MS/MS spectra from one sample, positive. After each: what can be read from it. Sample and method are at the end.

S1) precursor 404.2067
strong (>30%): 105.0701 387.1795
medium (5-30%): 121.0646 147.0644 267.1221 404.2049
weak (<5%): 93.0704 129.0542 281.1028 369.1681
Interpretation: Likely formula C22H26O6 ([M+NH4]+, ion C22H30NO6+). Estimated probability 0.99. It comes off at 30 s.
Peak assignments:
m/z 105.0701 C8H9+
m/z 121.0646 C8H9O+
m/z 129.0542 C6H9O3+
m/z 147.0644 C6H11O4+
m/z 267.1221 C14H19O5+
m/z 387.1795 C22H27O6+
m/z 404.2049 precursor
Possible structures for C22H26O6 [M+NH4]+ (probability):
Cc1ccc(C2OC3COC(c4ccc(C)cc4)OC3C(C(O)CO)O2)cc1: 47%
Cc1cccc(C2OC3COC(c4cccc(C)c4)OC3C(C(O)CO)O2)c1: 6%
Cc1ccccc1C1OC2COC(c3ccccc3C)OC2C(C(O)CO)O1: 5%
Cc1ccc(C2OCC(C3OC(c4ccc(C)cc4)OC3C(O)CO)O2)cc1: 4%
something else: 38%

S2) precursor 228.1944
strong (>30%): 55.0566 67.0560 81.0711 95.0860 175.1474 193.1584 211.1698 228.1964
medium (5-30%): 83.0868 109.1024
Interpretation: Ion formula C13H26NO2+; adduct and structure open. Class: Fatty Acyls. Estimated probability 1.00. It comes off at 32 s.
Peak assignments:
m/z 95.0860 C7H11+
m/z 175.1474 C13H19+
m/z 193.1584 C13H21O+
m/z 211.1698 C13H23O2+
m/z 228.1964 precursor

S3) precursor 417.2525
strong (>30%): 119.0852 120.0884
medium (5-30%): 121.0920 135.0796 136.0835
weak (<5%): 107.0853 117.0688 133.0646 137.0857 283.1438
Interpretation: No annotation. It comes off at 43 s.

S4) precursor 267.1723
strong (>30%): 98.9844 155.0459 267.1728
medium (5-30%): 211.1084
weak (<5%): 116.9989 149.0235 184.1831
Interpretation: [M+H]+ of C12H27O4P: Tributyl phosphate, CCCCOP(=O)(OCCCC)OCCCC. Estimated probability 0.91. It comes off at 68 s.
Peak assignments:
m/z 98.9844 H4O4P+
m/z 155.0459 C4H12O4P+
m/z 211.1084 C8H20O4P+
m/z 267.1728 precursor
Possible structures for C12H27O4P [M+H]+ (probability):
Tributyl phosphate, CCCCOP(=O)(OCCCC)OCCCC: 91%
something else: 9%

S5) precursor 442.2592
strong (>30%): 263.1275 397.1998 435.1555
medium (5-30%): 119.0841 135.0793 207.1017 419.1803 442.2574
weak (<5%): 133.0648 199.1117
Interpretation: Ion formula C26H36NO5+; adduct and structure open. May be an in-source fragment. Estimated probability 0.92. It comes off at 71 s.
Peak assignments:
m/z 133.0648 C9H9O+
m/z 135.0793 C9H11O+
m/z 199.1117 C14H15O+
m/z 207.1017 C12H15O3+
m/z 263.1275 C15H19O4+
m/z 397.1998 C24H29O5+
m/z 442.2574 precursor

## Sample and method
Source: Mus musculus
Time: 10 months
Treatment: maternal Mediterranean diet plus BPA
Material: plasma
Study: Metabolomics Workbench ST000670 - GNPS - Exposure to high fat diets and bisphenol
